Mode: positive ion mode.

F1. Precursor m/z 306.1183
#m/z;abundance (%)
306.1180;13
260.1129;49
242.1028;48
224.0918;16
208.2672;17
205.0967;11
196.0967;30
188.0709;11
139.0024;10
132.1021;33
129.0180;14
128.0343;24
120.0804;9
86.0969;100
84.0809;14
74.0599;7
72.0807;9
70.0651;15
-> Composition C12H20NO8+; not identified further. Confidence 1.00. Retention 6.7 min. CE 30.
Peak assignments: 70.0651 C4H8N+; 72.0807 C4H10N+; 74.0599 C3H8NO+; 84.0809 C5H10N+; 86.0969 C5H12N+; 120.0804 C8H10N+; 128.0343 C5H6NO3+; 129.0180 C5H5O4+; 132.1021 C6H14NO2+; 188.0709 C11H10NO2+; 196.0967 C10H14NO3+; 224.0918 C11H14NO4+ (loss of CH6O4); 242.1028 C11H16NO5+ (loss of CH2O2 + H2O); 260.1129 C11H18NO6+ (loss of CH2O2); 306.1180 C12H20NO8+ (precursor)

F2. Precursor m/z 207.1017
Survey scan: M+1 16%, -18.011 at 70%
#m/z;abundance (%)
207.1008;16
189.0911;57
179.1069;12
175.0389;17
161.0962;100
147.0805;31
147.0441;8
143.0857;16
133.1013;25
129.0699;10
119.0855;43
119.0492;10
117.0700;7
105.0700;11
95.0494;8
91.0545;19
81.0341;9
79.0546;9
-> Composition C12H15O3+; not identified further. Confidence 1.00. Retention 6.8 min. CE 30.
Peak assignments: 79.0546 C6H7+; 81.0341 C5H5O+; 91.0545 C7H7+; 95.0494 C6H7O+; 105.0700 C8H9+; 117.0700 C9H9+ (loss of C3H6O3); 119.0492 C8H7O+ (loss of C4H8O2); 119.0855 C9H11+ (loss of C3H4O3); 129.0699 C10H9+ (loss of C2H6O3); 133.1013 C10H13+ (loss of C2H2O3); 143.0857 C11H11+ (loss of CH2O2 + H2O); 147.0441 C9H7O2+ (loss of C3H8O); 147.0805 C10H11O+ (loss of C2H4O2); 161.0962 C11H13O+ (loss of CH2O2); 179.1069 C11H15O2+ (loss of CO); 189.0911 C12H13O2+ (loss of H2O); 207.1008 C12H15O3+ (precursor)

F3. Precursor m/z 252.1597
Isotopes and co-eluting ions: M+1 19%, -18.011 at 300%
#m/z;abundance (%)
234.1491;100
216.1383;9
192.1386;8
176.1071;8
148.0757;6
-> Ion C14H22NO3+, likely [M+H]+ of C14H21NO3; structure open. Confidence 0.95. Retention 6.8 min. CE 30.
Peak assignments: 148.0757 C9H10NO+; 176.1071 C11H14NO+ (loss of C3H8O2); 192.1386 C12H18NO+ (loss of C2H4O2); 216.1383 C14H18NO+ (loss of 2 H2O); 234.1491 C14H20NO2+ (loss of H2O)

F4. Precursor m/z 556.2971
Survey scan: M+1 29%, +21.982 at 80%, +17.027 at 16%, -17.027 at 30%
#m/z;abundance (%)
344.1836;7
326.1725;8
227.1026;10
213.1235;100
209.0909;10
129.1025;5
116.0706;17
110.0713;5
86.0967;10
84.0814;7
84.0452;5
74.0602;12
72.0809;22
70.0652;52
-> Ion C25H42N5O9+, likely [M+H]+ of C25H41N5O9; structure open. Confidence 0.98. Retention 6.8 min. CE 30.
Peak assignments: 70.0652 C4H8N+; 72.0809 C4H10N+; 74.0602 C3H8NO+; 84.0452 C4H6NO+; 84.0814 C5H10N+; 86.0967 C5H12N+; 110.0713 C5H8N3+; 116.0706 C5H10NO2+; 129.1025 C6H13N2O+; 213.1235 C10H17N2O3+; 227.1026 C10H15N2O4+
Candidates for C25H41N5O9 [M+H]+, with the chance of each: CC(=O)NC(C(=O)NC(C(=O)NC(C(=O)N1CCCC1C(=O)N1CCCC1C(=O)O)C(C)C)C(C)O)C(C)O (in silico): 20%; none of these: 80%

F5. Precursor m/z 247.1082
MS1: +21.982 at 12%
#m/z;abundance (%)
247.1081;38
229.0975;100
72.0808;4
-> Ion C13H15N2O3+, likely [M+H]+ of C13H14N2O3; structure open. Confidence 0.90. Retention 6.8 min. CE 30.
Peak assignments: 72.0808 C4H10N+; 229.0975 C13H13N2O2+ (loss of H2O); 247.1081 C13H15N2O3+ (precursor)

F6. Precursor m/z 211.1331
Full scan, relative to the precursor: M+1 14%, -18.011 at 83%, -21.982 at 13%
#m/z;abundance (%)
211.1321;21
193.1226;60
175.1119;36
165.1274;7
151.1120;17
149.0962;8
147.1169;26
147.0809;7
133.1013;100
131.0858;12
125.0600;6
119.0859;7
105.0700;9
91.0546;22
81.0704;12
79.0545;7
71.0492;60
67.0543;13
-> Composition C12H19O3+; not identified further. Confidence 1.00. Retention 6.9 min. CE 30.
Peak assignments: 67.0543 C5H7+; 71.0492 C4H7O+; 79.0545 C6H7+; 81.0704 C6H9+; 91.0546 C7H7+; 105.0700 C8H9+; 119.0859 C9H11+ (loss of C3H8O3); 125.0600 C7H9O2+ (loss of C5H10O); 131.0858 C10H11+ (loss of C2H8O3); 133.1013 C10H13+ (loss of C2H6O3); 147.0809 C10H11O+ (loss of C2H8O2); 147.1169 C11H15+ (loss of CH2O2 + H2O); 149.0962 C10H13O+ (loss of C2H6O2); 151.1120 C10H15O+ (loss of C2H4O2); 165.1274 C11H17O+ (loss of CH2O2); 175.1119 C12H15O+ (loss of 2 H2O); 193.1226 C12H17O2+ (loss of H2O); 211.1321 C12H19O3+ (precursor)

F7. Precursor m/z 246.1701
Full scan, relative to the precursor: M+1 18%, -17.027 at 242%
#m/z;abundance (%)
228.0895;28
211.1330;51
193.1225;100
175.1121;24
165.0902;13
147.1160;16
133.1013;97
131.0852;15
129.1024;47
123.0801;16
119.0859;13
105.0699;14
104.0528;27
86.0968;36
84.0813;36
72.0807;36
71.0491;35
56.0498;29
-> Composition C12H24NO4+; not identified further. Confidence 1.00. Retention 6.9 min. CE 30.
Peak assignments: 71.0491 C4H7O+; 105.0699 C8H9+; 119.0859 C9H11+; 123.0801 C8H11O+; 131.0852 C10H11+; 133.1013 C10H13+; 165.0902 C10H13O2+ (loss of C2H11NO2); 175.1121 C12H15O+ (loss of H9NO3); 193.1225 C12H17O2+ (loss of 2 H2O + NH3); 211.1330 C12H19O3+ (loss of H2O + NH3)

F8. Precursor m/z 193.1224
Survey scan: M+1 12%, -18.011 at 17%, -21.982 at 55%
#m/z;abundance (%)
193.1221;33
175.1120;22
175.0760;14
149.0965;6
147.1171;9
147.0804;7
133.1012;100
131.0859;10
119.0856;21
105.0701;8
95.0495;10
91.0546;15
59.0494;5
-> Composition C12H17O2+; not identified further. Confidence 1.00. Retention 6.9 min. CE 30.
Peak assignments: 59.0494 C3H7O+; 91.0546 C7H7+; 95.0495 C6H7O+ (loss of C6H10O); 105.0701 C8H9+ (loss of C4H8O2); 119.0856 C9H11+ (loss of C3H6O2); 131.0859 C10H11+ (loss of C2H6O2); 133.1012 C10H13+ (loss of C2H4O2); 147.0804 C10H11O+ (loss of C2H6O); 147.1171 C11H15+ (loss of CH2O2); 149.0965 C10H13O+ (loss of C2H4O); 175.1120 C12H15O+ (loss of H2O); 193.1221 C12H17O2+ (precursor)

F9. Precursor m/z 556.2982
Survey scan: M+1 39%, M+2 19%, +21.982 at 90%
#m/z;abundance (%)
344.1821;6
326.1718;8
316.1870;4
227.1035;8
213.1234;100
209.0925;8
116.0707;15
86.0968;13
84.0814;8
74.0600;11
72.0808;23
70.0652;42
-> Ion C25H42N5O9+, likely [M+H]+ of C25H41N5O9; structure open. Confidence 0.98. Retention 6.9 min. CE 30.
Peak assignments: 70.0652 C4H8N+; 72.0808 C4H10N+; 74.0600 C3H8NO+; 84.0814 C5H10N+; 86.0968 C5H12N+; 116.0707 C5H10NO2+; 209.0925 C10H13N2O3+; 213.1234 C10H17N2O3+; 227.1035 C10H15N2O4+; 316.1870 C14H26N3O5+; 326.1718 C15H24N3O5+; 344.1821 C15H26N3O6+
Candidates for C25H41N5O9 [M+H]+, with the chance of each: CC(=O)NC(C(=O)NC(C(=O)NC(C(=O)N1CCCC1C(=O)N1CCCC1C(=O)O)C(C)C)C(C)O)C(C)O (in silico): 20%; none of these: 80%

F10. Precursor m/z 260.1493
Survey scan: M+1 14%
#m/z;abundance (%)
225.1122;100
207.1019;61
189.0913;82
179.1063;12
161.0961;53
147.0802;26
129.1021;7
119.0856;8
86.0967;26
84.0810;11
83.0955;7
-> Composition C12H22NO5+; not identified further. Confidence 1.00. Retention 6.9 min. CE 30.
Peak assignments: 119.0856 C9H11+; 147.0802 C10H11O+; 161.0961 C11H13O+ (loss of CH9NO4); 179.1063 C11H15O2+ (loss of CH7NO3); 189.0913 C12H13O2+ (loss of H9NO3); 207.1019 C12H15O3+ (loss of 2 H2O + NH3); 225.1122 C12H17O4+ (loss of H2O + NH3)

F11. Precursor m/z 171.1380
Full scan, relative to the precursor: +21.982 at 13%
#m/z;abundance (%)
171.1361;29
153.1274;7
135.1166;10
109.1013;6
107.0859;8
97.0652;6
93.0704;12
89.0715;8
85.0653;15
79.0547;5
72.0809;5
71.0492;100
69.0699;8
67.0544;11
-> Composition C10H19O2+; not identified further. Confidence 1.00. Retention 6.9 min. CE 30.
Peak assignments: 67.0544 C5H7+; 69.0699 C5H9+; 71.0492 C4H7O+; 79.0547 C6H7+ (loss of C4H12O2); 85.0653 C5H9O+ (loss of C5H10O); 93.0704 C7H9+ (loss of C3H10O2); 97.0652 C6H9O+ (loss of C4H10O); 107.0859 C8H11+ (loss of C2H8O2); 109.1013 C8H13+ (loss of C2H6O2); 135.1166 C10H15+ (loss of 2 H2O); 153.1274 C10H17O+ (loss of H2O); 171.1361 C10H19O2+ (precursor)

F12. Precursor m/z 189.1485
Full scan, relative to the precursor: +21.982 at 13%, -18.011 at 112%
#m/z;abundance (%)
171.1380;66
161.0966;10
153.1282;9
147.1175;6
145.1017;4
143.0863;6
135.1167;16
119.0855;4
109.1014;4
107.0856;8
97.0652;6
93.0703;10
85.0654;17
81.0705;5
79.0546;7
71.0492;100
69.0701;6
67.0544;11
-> Ion C10H21O3+, likely [M+H]+ of C10H20O3; structure open. Confidence 0.94. Retention 6.9 min. CE 30.
Peak assignments: 67.0544 C5H7+; 69.0701 C5H9+; 71.0492 C4H7O+; 79.0546 C6H7+; 81.0705 C6H9+; 85.0654 C5H9O+; 93.0703 C7H9+ (loss of C3H12O3); 97.0652 C6H9O+ (loss of C4H12O2); 107.0856 C8H11+ (loss of C2H10O3); 109.1014 C8H13+ (loss of C2H8O3); 119.0855 C9H11+ (loss of CH10O3); 135.1167 C10H15+ (loss of 3 H2O); 153.1282 C10H17O+ (loss of 2 H2O); 171.1380 C10H19O2+ (loss of H2O)
Candidates for C10H20O3 [M+H]+, with the chance of each: 10-Hydroxydecanoic acid, O=C(O)CCCCCCCCCO: 6%; 2,6-Dimethyl-7-octene-2,3,6-triol, C=CC(C)(O)CCC(O)C(C)(C)O: 4%; none of these: 90%

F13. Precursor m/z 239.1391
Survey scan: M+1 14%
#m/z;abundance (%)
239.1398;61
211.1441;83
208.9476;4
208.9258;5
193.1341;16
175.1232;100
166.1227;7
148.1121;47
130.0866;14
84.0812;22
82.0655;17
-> Tentative composition C12H19N2O3+. Confidence 0.82. Retention 7.0 min. CE 30.
Peak assignments: 82.0655 C5H8N+; 84.0812 C5H10N+; 130.0866 C6H12NO2+; 148.1121 C10H14N+ (loss of C2H5NO3); 166.1227 C10H16NO+ (loss of C2H3NO2); 175.1232 C11H15N2+ (loss of CH2O2 + H2O); 193.1341 C11H17N2O+ (loss of CH2O2); 211.1441 C11H19N2O2+ (loss of CO); 239.1398 C12H19N2O3+ (precursor)
Candidates for C12H18N2O3 [M+H]+, with the chance of each: 2-amino-6-(2-formyl-5-methylpyrrol-1-yl)hexanoic acid, Cc1ccc(C=O)n1CCCCC(N)C(=O)O (in silico): 19%; none of these: 81%

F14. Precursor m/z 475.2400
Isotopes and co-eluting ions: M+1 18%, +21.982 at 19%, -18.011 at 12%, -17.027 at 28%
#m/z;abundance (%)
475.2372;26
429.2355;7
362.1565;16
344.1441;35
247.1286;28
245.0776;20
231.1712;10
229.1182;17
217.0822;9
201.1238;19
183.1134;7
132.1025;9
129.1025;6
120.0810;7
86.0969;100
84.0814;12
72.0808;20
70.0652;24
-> Ion C20H35N4O9+, likely [M+H]+ of C20H34N4O9; structure open. Likely class: Polypeptides. Confidence 0.97. Retention 7.0 min. CE 30.
Peak assignments: 70.0652 C4H8N+; 72.0808 C4H10N+; 84.0814 C5H10N+; 86.0969 C5H12N+; 120.0810 C8H10N+; 129.1025 C6H13N2O+; 132.1025 C6H14NO2+; 183.1134 C9H15N2O2+; 201.1238 C9H17N2O3+; 217.0822 C8H13N2O5+; 229.1182 C10H17N2O4+; 231.1712 C11H23N2O3+; 245.0776 C9H13N2O6+; 247.1286 C10H19N2O5+; 362.1565 C14H24N3O8+; 429.2355 C19H33N4O7+ (loss of CH2O2); 475.2372 C20H35N4O9+ (precursor)

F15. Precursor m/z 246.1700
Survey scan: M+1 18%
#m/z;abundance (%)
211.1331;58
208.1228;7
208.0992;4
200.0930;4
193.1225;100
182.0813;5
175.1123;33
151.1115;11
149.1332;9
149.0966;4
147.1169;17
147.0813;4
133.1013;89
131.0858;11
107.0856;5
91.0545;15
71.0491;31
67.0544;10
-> Ion C12H24NO4+, likely [M+NH4]+ of C12H20O4; structure open. Confidence 0.95. Retention 7.0 min. CE 30.
Peak assignments: 67.0544 C5H7+; 71.0491 C4H7O+; 91.0545 C7H7+; 107.0856 C8H11+; 131.0858 C10H11+; 133.1013 C10H13+; 147.0813 C10H11O+ (loss of C2H13NO3); 147.1169 C11H15+ (loss of CH9NO4); 149.0966 C10H13O+ (loss of C2H11NO3); 149.1332 C11H17+ (loss of CH7NO4); 151.1115 C10H15O+ (loss of C2H9NO3); 175.1123 C12H15O+ (loss of H9NO3); 193.1225 C12H17O2+ (loss of 2 H2O + NH3); 211.1331 C12H19O3+ (loss of H2O + NH3)
Candidates for C12H20O4 [M+NH4]+, with the chance of each: 11-hydroxy-9,10-dihydrojasmonic acid, CC(O)CCCC1C(=O)CCC1CC(=O)O: 18%; 12-hydroxy-9,10-dihydrojasmonic acid, O=C(O)CC1CCC(=O)C1CCCCCO: 3%; none of these: 79%

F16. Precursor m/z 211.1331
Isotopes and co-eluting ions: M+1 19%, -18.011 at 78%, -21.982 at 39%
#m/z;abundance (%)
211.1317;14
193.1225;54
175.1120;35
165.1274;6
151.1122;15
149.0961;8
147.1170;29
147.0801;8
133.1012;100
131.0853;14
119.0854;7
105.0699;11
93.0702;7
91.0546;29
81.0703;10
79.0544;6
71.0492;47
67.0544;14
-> Composition C12H19O3+; not identified further. Confidence 1.00. Retention 7.0 min. CE 30.
Peak assignments: 67.0544 C5H7+; 71.0492 C4H7O+; 79.0544 C6H7+; 81.0703 C6H9+; 91.0546 C7H7+; 93.0702 C7H9+; 105.0699 C8H9+; 119.0854 C9H11+ (loss of C3H8O3); 131.0853 C10H11+ (loss of C2H8O3); 133.1012 C10H13+ (loss of C2H6O3); 147.0801 C10H11O+ (loss of C2H8O2); 147.1170 C11H15+ (loss of CH2O2 + H2O); 149.0961 C10H13O+ (loss of C2H6O2); 151.1122 C10H15O+ (loss of C2H4O2); 165.1274 C11H17O+ (loss of CH2O2); 175.1120 C12H15O+ (loss of 2 H2O); 193.1225 C12H17O2+ (loss of H2O); 211.1317 C12H19O3+ (precursor)

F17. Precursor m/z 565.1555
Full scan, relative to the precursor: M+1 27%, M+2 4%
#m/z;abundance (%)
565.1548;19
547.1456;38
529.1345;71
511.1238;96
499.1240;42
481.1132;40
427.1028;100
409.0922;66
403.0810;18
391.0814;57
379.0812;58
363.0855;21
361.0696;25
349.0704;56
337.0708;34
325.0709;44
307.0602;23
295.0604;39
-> Level 2: Isoschaftoside | C26H28O14 | [M+H]+ | O=c1cc(-c2ccc(O)cc2)oc2c(C3OC(CO)C(O)C(O)C3O)c(O)c(C3OCC(O)C(O)C3O)c(O)c12 Alternative with the same formula: Schaftoside (O=c1cc(-c2ccc(O)cc2)oc2c(C3OCC(O)C(O)C3O)c(O)c(C3OC(CO)C(O)C(O)C3O)c(O)c12). Retention 7.0 min. CE 30.
Peak assignments: 295.0604 C17H11O5+; 307.0602 C18H11O5+; 325.0709 C18H13O6+; 337.0708 C19H13O6+; 403.0810 C23H15O7+; 427.1028 C22H19O9+; 481.1132 C25H21O10+ (loss of CH8O4); 499.1240 C25H23O11+ (loss of CH6O3); 511.1238 C26H23O11+ (loss of 3 H2O); 529.1345 C26H25O12+ (loss of 2 H2O); 547.1456 C26H27O13+ (loss of H2O); 565.1548 C26H29O14+ (precursor)

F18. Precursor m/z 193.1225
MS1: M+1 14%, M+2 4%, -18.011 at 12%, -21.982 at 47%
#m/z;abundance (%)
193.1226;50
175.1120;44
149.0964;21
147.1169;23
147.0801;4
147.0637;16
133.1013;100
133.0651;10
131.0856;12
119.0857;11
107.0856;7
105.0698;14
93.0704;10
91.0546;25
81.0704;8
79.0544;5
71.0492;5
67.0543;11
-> Composition C12H17O2+; not identified further. Confidence 1.00. Retention 7.0 min. CE 30.
Peak assignments: 67.0543 C5H7+; 71.0492 C4H7O+; 79.0544 C6H7+; 81.0704 C6H9+; 91.0546 C7H7+; 93.0704 C7H9+; 105.0698 C8H9+ (loss of C4H8O2); 107.0856 C8H11+ (loss of C4H6O2); 119.0857 C9H11+ (loss of C3H6O2); 131.0856 C10H11+ (loss of C2H6O2); 133.0651 C9H9O+ (loss of C3H8O); 133.1013 C10H13+ (loss of C2H4O2); 147.0801 C10H11O+ (loss of C2H6O); 147.1169 C11H15+ (loss of CH2O2); 149.0964 C10H13O+ (loss of C2H4O); 175.1120 C12H15O+ (loss of H2O); 193.1226 C12H17O2+ (precursor)

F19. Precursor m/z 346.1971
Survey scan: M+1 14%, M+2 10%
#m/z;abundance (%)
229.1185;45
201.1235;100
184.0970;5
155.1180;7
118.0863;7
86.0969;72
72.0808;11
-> Ion C15H28N3O6+, likely [M+H]+ of C15H27N3O6; structure open. Confidence 0.99. Retention 7.0 min. CE 30.
Peak assignments: 72.0808 C4H10N+; 86.0969 C5H12N+; 118.0863 C5H12NO2+; 155.1180 C8H15N2O+; 184.0970 C9H14NO3+; 201.1235 C9H17N2O3+; 229.1185 C10H17N2O4+
Candidates for C15H27N3O6 [M+H]+, with the chance of each: Leu-Asp-Val, CC(C)CC(N)C(=O)NC(CC(=O)O)C(=O)NC(C(=O)O)C(C)C: 14%; Asp-Leu-Val, CC(C)CC(NC(=O)C(N)CC(=O)O)C(=O)NC(C(=O)O)C(C)C: 13%; Asp-Ile-Val, CCC(C)C(NC(=O)C(N)CC(=O)O)C(=O)NC(C(=O)O)C(C)C: 8%; Ile-Asp-Val, CCC(C)C(N)C(=O)NC(CC(=O)O)C(=O)NC(C(=O)O)C(C)C: 5%; none of these: 60%

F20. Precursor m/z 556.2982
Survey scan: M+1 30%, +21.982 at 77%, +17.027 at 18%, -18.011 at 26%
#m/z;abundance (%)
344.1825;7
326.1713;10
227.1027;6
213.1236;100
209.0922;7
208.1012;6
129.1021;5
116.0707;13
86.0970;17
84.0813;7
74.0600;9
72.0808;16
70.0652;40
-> Ion C25H42N5O9+, likely [M+H]+ of C25H41N5O9; structure open. Confidence 0.98. Retention 7.0 min. CE 30.
Peak assignments: 70.0652 C4H8N+; 72.0808 C4H10N+; 74.0600 C3H8NO+; 84.0813 C5H10N+; 86.0970 C5H12N+; 116.0707 C5H10NO2+; 129.1021 C6H13N2O+; 209.0922 C10H13N2O3+; 213.1236 C10H17N2O3+; 227.1027 C10H15N2O4+; 326.1713 C15H24N3O5+; 344.1825 C15H26N3O6+
Candidates for C25H41N5O9 [M+H]+, with the chance of each: CC(=O)NC(C(=O)NC(C(=O)NC(C(=O)N1CCCC1C(=O)N1CCCC1C(=O)O)C(C)C)C(C)O)C(C)O (in silico): 20%; none of these: 80%

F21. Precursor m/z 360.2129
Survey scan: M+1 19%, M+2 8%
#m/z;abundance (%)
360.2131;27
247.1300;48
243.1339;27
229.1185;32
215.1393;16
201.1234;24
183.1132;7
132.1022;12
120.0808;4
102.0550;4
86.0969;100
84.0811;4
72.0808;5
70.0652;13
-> Ion C16H30N3O6+, likely [M+H]+ of C16H29N3O6; structure open. Confidence 0.98. Retention 7.1 min. CE 30.
Peak assignments: 70.0652 C4H8N+; 72.0808 C4H10N+; 84.0811 C5H10N+; 86.0969 C5H12N+; 102.0550 C4H8NO2+; 120.0808 C8H10N+; 132.1022 C6H14NO2+; 183.1132 C9H15N2O2+; 201.1234 C9H17N2O3+; 215.1393 C10H19N2O3+; 229.1185 C10H17N2O4+; 243.1339 C11H19N2O4+; 247.1300 C10H19N2O5+; 360.2131 C16H30N3O6+ (precursor)
Candidates for C16H29N3O6 [M+H]+, with the chance of each: Ile-Glu-Val, CCC(C)C(N)C(=O)NC(CCC(=O)O)C(=O)NC(C(=O)O)C(C)C: 43%; Leu-Glu-Val, CC(C)CC(N)C(=O)NC(CCC(=O)O)C(=O)NC(C(=O)O)C(C)C: 9%; none of these: 48%

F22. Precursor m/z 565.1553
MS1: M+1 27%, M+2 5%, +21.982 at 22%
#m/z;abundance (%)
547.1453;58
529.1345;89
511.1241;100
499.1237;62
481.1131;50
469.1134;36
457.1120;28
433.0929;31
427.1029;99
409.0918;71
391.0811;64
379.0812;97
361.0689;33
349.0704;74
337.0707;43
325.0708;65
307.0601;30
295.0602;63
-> Level 2: Isoschaftoside | C26H28O14 | [M+H]+ | C1(c2c(O)c(C3OC(CO)C(O)C(O)C3O)c3oc(-c4ccc(O)cc4)cc(=O)c3c2O)OCC(O)C(O)C1O. Retention 7.1 min. CE 30.
Peak assignments: 295.0602 C17H11O5+; 307.0601 C18H11O5+; 325.0708 C18H13O6+; 337.0707 C19H13O6+; 427.1029 C22H19O9+; 433.0929 C24H17O8+; 457.1120 C23H21O10+; 469.1134 C24H21O10+ (loss of C2H8O4); 481.1131 C25H21O10+ (loss of CH8O4); 499.1237 C25H23O11+ (loss of CH6O3); 511.1241 C26H23O11+ (loss of 3 H2O); 529.1345 C26H25O12+ (loss of 2 H2O); 547.1453 C26H27O13+ (loss of H2O)

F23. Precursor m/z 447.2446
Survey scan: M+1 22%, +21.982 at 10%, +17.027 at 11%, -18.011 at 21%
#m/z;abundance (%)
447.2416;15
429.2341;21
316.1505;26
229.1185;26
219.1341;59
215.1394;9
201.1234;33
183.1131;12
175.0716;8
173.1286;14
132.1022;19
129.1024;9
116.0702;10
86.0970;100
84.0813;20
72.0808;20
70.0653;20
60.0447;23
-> Ion C19H35N4O8+, likely [M+H]+ of C19H34N4O8; structure open. Confidence 0.92. Retention 7.1 min. CE 30.
Peak assignments: 60.0447 C2H6NO+; 70.0653 C4H8N+; 72.0808 C4H10N+; 84.0813 C5H10N+; 86.0970 C5H12N+; 116.0702 C5H10NO2+; 129.1024 C6H13N2O+; 132.1022 C6H14NO2+; 173.1286 C8H17N2O2+; 175.0716 C6H11N2O4+; 183.1131 C9H15N2O2+; 201.1234 C9H17N2O3+; 215.1394 C10H19N2O3+; 219.1341 C9H19N2O4+; 229.1185 C10H17N2O4+; 316.1505 C13H22N3O6+; 429.2341 C19H33N4O7+ (loss of H2O); 447.2416 C19H35N4O8+ (precursor)
Candidates for C19H34N4O8 [M+H]+, with the chance of each: CCC(C)C(NC(=O)C(CO)NC(=O)C(CC(=O)O)NC(=O)C(N)CC(C)C)C(=O)O (in silico): 8%; CC(C)CC(N)C(=O)NC(CC(=O)O)C(=O)NC(CO)C(=O)NC(CC(C)C)C(=O)O (in silico): 4%; none of these: 88%

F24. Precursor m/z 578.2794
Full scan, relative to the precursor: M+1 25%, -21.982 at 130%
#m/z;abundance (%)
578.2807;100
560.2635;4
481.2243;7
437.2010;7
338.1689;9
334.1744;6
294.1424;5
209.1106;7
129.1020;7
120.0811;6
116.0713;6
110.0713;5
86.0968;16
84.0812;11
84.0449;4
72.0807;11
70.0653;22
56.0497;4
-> Ion C25H41N5NaO9+, likely [M+Na]+ of C25H41N5O9; structure open. Likely class: Polypeptides. Another ion of the same compound would help confirm this. Confidence 0.92. Retention 7.1 min. CE 30.
Peak assignments: 56.0497 C3H6N+; 70.0653 C4H8N+; 72.0807 C4H10N+; 84.0449 C4H6NO+; 84.0812 C5H10N+; 86.0968 C5H12N+; 110.0713 C5H8N3+; 116.0713 C5H10NO2+; 120.0811 C8H10N+; 129.1020 C6H13N2O+; 294.1424 C12H21N3NaO4+; 334.1744 C15H25N3NaO4+; 338.1689 C14H25N3NaO5+; 437.2010 C18H30N4NaO7+; 578.2807 C25H41N5NaO9+ (precursor)

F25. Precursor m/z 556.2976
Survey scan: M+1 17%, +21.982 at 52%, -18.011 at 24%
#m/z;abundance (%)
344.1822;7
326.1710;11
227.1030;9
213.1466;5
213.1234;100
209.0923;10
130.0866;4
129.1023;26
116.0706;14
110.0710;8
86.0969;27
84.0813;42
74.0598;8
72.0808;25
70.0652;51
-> Ion C25H42N5O9+, likely [M+H]+ of C25H41N5O9; structure open. Confidence 0.95. Retention 7.1 min. CE 30.
Peak assignments: 70.0652 C4H8N+; 72.0808 C4H10N+; 74.0598 C3H8NO+; 84.0813 C5H10N+; 86.0969 C5H12N+; 110.0710 C5H8N3+; 116.0706 C5H10NO2+; 129.1023 C6H13N2O+; 130.0866 C6H12NO2+; 209.0923 C10H13N2O3+; 213.1234 C10H17N2O3+; 227.1030 C10H15N2O4+; 326.1710 C15H24N3O5+; 344.1822 C15H26N3O6+
Candidates for C25H41N5O9 [M+H]+, with the chance of each: CC(=O)NC(C(=O)NC(C(=O)NC(C(=O)N1CCCC1C(=O)N1CCCC1C(=O)O)C(C)C)C(C)O)C(C)O (in silico): 20%; none of these: 80%

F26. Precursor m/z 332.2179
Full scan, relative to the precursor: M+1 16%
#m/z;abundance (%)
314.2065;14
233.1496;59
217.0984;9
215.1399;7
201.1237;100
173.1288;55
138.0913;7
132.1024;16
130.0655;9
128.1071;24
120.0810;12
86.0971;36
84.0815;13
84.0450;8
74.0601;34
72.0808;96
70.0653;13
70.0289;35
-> Ion C15H30N3O5+, likely [M+H]+ of C15H29N3O5; structure open. Confidence 0.98. Retention 7.1 min. CE 30.
Peak assignments: 70.0289 C3H4NO+; 70.0653 C4H8N+; 72.0808 C4H10N+; 74.0601 C3H8NO+; 84.0450 C4H6NO+; 84.0815 C5H10N+; 86.0971 C5H12N+; 120.0810 C8H10N+; 128.1071 C7H14NO+; 130.0655 C9H8N+; 132.1024 C6H14NO2+; 138.0913 C8H12NO+; 173.1288 C8H17N2O2+; 201.1237 C9H17N2O3+; 215.1399 C10H19N2O3+; 233.1496 C10H21N2O4+ (loss of C5H9NO)
Candidates for C15H29N3O5 [M+H]+, with the chance of each: Val-Thr-Leu, CC(C)CC(NC(=O)C(NC(=O)C(N)C(C)C)C(C)O)C(=O)O: 13%; Val-Thr-Ile, CCC(C)C(NC(=O)C(NC(=O)C(N)C(C)C)C(C)O)C(=O)O: 5%; none of these: 82%

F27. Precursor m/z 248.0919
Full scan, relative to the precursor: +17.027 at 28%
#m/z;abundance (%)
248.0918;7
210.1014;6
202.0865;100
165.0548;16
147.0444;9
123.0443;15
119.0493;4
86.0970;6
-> Ion C13H14NO4+, likely [M+H]+ of C13H13NO4; structure open. Confidence 0.91. Retention 7.1 min. CE 30.
Peak assignments: 119.0493 C8H7O+; 123.0443 C7H7O2+; 147.0444 C9H7O2+; 165.0548 C9H9O3+ (loss of C4H5NO); 202.0865 C12H12NO2+ (loss of CH2O2); 248.0918 C13H14NO4+ (precursor)
Candidates for C13H13NO4 [M+H]+, with the chance of each: 2-(but-2-ynoylamino)-3-(4-hydroxyphenyl)propanoic acid, CC#CC(=O)NC(Cc1ccc(O)cc1)C(=O)O: 30%; none of these: 70%

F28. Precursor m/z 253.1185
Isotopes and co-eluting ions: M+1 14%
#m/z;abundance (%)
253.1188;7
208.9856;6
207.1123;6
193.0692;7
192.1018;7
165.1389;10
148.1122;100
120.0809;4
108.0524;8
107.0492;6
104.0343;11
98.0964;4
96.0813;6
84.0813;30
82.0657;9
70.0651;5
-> Tentative composition C12H17N2O4+. Confidence 0.89. Retention 7.1 min. CE 30.
Peak assignments: 70.0651 C4H8N+; 82.0657 C5H8N+; 84.0813 C5H10N+; 96.0813 C6H10N+; 98.0964 C6H12N+; 104.0343 C3H6NO3+; 107.0492 C7H7O+; 120.0809 C8H10N+; 148.1122 C10H14N+; 165.1389 C10H17N2+ (loss of C2O4); 192.1018 C11H14NO2+ (loss of CH3NO2); 207.1123 C11H15N2O2+ (loss of CH2O2); 253.1188 C12H17N2O4+ (precursor)

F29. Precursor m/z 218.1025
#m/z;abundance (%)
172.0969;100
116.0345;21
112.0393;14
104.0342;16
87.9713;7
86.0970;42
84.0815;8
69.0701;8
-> Ion C9H16NO5+, likely [M+H]+ of C9H15NO5; structure open. Confidence 0.98. Retention 7.2 min. CE 30.
Peak assignments: 69.0701 C5H9+; 84.0815 C5H10N+; 86.0970 C5H12N+; 104.0342 C3H6NO3+; 112.0393 C5H6NO2+; 116.0345 C4H6NO3+; 172.0969 C8H14NO3+ (loss of CH2O2)
Candidates for C9H15NO5 [M+H]+, with the chance of each: 2-[(2-carboxyacetyl)amino]-4-methylpentanoic acid, CC(C)CC(NC(=O)CC(=O)O)C(=O)O (in silico): 20%; none of these: 80%

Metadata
Mass spectrometer: Thermo Q Exactive Orbitrap
Preparation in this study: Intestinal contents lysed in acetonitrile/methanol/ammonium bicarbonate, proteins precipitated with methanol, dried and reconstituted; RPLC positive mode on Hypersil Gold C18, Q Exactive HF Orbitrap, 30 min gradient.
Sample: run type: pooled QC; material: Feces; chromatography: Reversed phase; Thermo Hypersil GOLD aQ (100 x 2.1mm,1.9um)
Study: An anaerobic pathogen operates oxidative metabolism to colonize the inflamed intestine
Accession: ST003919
